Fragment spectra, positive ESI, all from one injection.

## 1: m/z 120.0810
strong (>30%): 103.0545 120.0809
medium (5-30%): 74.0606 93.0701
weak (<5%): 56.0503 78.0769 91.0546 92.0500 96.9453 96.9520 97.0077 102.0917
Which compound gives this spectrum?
Ion formula C8H10N+; adduct and structure open. Estimated probability 1.00. Observed at 371 s.
Peak assignments: 120.0809 = C8H10N+ (precursor); 103.0545 = C8H7+ loss of NH3; 93.0701 = C7H9+ loss of HCN; 92.0500 = C6H6N+ loss of C2H4; 91.0546 = C7H7+ loss of CH3N; 56.0503 = C3H6N+ loss of C5H4

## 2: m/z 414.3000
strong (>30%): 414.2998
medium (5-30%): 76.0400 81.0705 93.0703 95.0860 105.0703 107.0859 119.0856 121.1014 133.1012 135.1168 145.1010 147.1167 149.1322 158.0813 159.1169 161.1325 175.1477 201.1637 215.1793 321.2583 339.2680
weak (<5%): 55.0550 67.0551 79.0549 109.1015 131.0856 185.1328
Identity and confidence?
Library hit: Glycoursodeoxycholic acid; C26H43NO5; [M+H-2H2O]+; CC(CCC(=O)NCC(=O)O)C1CCC2C3C(O)CC4CC(O)CCC4(C)C3CCC12C. (Steroids and steroid derivatives). Observed at 378 s.
Peak assignments: 414.2998 = C26H40NO3+ (precursor); 321.2583 = C24H33+ loss of C2H7NO3; 215.1793 = C16H23+; 201.1637 = C15H21+; 185.1328 = C14H17+; 175.1477 = C13H19+; 161.1325 = C12H17+; 159.1169 = C12H15+; 158.0813 = C7H12NO3+ from *C(C)CCC(=O)NCC(=O)O; 149.1322 = C11H17+; 147.1167 = C11H15+; 145.1010 = C11H13+; 135.1168 = C10H15+; 133.1012 = C10H13+; 131.0856 = C10H11+; 121.1014 = C9H13+; 119.0856 = C9H11+; 109.1015 = C8H13+; 107.0859 = C8H11+; 105.0703 = C8H9+; 95.0860 = C7H11+; 93.0703 = C7H9+; 81.0705 = C6H9+; 79.0549 = C6H7+; 76.0400 = C2H6NO2+; 67.0551 = C5H7+; 55.0550 = C4H7+

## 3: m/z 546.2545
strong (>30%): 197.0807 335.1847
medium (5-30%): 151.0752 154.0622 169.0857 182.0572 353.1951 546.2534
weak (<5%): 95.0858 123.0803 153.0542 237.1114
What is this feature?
C25H40NO12+; most likely C25H36O12 as [M+NH4]+. No structure assigned. Estimated probability 0.91. Observed at 361 s.
Peak assignments: 546.2534 = C25H40NO12+ (precursor); 197.0807 = C10H13O4+; 169.0857 = C9H13O3+; 153.0542 = C8H9O3+; 151.0752 = C9H11O2+

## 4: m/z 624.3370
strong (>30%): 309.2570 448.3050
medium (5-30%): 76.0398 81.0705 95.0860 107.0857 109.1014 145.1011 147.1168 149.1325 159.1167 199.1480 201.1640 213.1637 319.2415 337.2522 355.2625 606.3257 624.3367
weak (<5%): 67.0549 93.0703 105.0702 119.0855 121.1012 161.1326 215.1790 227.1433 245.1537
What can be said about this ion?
Ion formula C32H50NO11+; adduct and structure open. Class: Steroids and steroid derivatives. Estimated probability 0.94. Observed at 364 s.
Peak assignments: 624.3367 = C32H50NO11+ (precursor); 213.1637 = C16H21+; 201.1640 = C15H21+; 199.1480 = C15H19+; 159.1167 = C12H15+; 149.1325 = C11H17+; 147.1168 = C11H15+; 145.1011 = C11H13+; 121.1012 = C9H13+; 109.1014 = C8H13+; 107.0857 = C8H11+; 105.0702 = C8H9+; 95.0860 = C7H11+; 81.0705 = C6H9+; 76.0398 = C2H6NO2+

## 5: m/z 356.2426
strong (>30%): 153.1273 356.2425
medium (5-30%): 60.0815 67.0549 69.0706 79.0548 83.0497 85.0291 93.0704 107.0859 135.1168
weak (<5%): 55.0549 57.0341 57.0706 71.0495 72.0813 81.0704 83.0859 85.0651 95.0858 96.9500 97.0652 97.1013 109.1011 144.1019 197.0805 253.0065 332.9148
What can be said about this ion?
C19H34NO5+; most likely C19H33NO5 as [M+H]+. No structure assigned. Estimated probability 0.91. Observed at 363 s.
Peak assignments: 356.2425 = C19H34NO5+ (precursor); 153.1273 = C10H17O+; 144.1019 = C7H14NO2+; 135.1168 = C10H15+; 109.1011 = C8H13+; 107.0859 = C8H11+; 93.0704 = C7H9+; 85.0651 = C5H9O+; 85.0291 = C4H5O2+; 83.0497 = C5H7O+; 81.0704 = C6H9+; 79.0548 = C6H7+; 72.0813 = C4H10N+; 71.0495 = C4H7O+; 69.0706 = C5H9+; 67.0549 = C5H7+; 60.0815 = C3H10N+; 57.0706 = C4H9+; 55.0549 = C4H7+

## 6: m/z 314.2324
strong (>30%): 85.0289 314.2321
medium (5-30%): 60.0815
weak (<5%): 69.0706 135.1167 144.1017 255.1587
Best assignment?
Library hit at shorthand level: CAR 10:1 | C17H32NO4 | [M]+. Double-bond position and branching are not determined. Compound class: acylcarnitine. Observed at 368 s.
Peak assignments: 314.2321 = C17H32NO4+ (precursor); 135.1167 = C10H15+; 85.0289 = C4H5O2+; 60.0815 = C3H10N+

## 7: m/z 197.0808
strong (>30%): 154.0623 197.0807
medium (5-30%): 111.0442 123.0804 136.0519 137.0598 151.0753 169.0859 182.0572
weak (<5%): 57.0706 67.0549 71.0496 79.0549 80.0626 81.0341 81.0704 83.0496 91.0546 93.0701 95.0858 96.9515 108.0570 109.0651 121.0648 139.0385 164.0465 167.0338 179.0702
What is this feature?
C10H13O4+; most likely C10H12O4 as [M+H]+. No structure assigned. Estimated probability 0.97. Observed at 361 s.
Structure candidates for C10H12O4 [M+H]+, most likely first: 2,6-dimethoxy-3,5-dimethylcyclohexa-2,5-diene-1,4-dione, COC1=C(C)C(=O)C(C)=C(OC)C1=O (0.07); Aurantiogliocladin, COC1=C(OC)C(=O)C(C)=C(C)C1=O (0.05); 4,5-dimethoxy-3,6-dimethylcyclohexa-3,5-diene-1,2-dione, COC1=C(C)C(=O)C(=O)C(C)=C1OC (0.04); none of these (0.84)
Peak assignments: 197.0807 = C10H13O4+ (precursor); 182.0572 = C9H10O4+•; 179.0702 = C10H11O3+ loss of H2O; 169.0859 = C9H13O3+ loss of CO; 167.0338 = C8H7O4+ loss of C2H6; 164.0465 = C9H8O3+•; 154.0623 = C8H10O3+•; 151.0753 = C9H11O2+ loss of CH2O2; 139.0385 = C7H7O3+ loss of C3H6O; 137.0598 = C8H9O2+ loss of C2H4O2; 136.0519 = C8H8O2+•; 123.0804 = C8H11O+ loss of C2H2O3; 111.0442 = C6H7O2+ loss of C4H6O2; 109.0651 = C7H9O+ loss of C3H4O3; 95.0858 = C7H11+; 93.0701 = C7H9+; 91.0546 = C7H7+; 83.0496 = C5H7O+; 81.0704 = C6H9+; 79.0549 = C6H7+; 71.0496 = C4H7O+; 67.0549 = C5H7+

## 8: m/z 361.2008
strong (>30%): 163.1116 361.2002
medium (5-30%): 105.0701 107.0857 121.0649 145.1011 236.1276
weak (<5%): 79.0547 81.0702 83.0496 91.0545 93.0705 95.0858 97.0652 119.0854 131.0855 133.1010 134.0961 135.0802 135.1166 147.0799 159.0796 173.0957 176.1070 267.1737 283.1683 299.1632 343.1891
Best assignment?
Putatively Cortisone (C21H28O5, [M+H]+): CC12CCC(=O)C=C1CCC1C2C(=O)CC2(C)C1CCC2(O)C(=O)CO. Observed at 368 s.
Peak assignments: 361.2002 = C21H29O5+ (precursor); 173.0957 = C12H13O+; 163.1116 = C11H15O+; 145.1011 = C11H13+; 135.1166 = C10H15+; 135.0802 = C9H11O+; 133.1010 = C10H13+; 131.0855 = C10H11+; 121.0649 = C8H9O+; 119.0854 = C9H11+; 107.0857 = C8H11+; 105.0701 = C8H9+; 97.0652 = C6H9O+; 95.0858 = C7H11+; 93.0705 = C7H9+; 91.0545 = C7H7+; 83.0496 = C5H7O+; 81.0702 = C6H9+; 79.0547 = C6H7+

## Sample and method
Sample origin: Homo sapiens
Study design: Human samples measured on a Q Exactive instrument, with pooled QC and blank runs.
Method: Q Exactive
Study: data grenoble-08-06-2020-blabla
Repository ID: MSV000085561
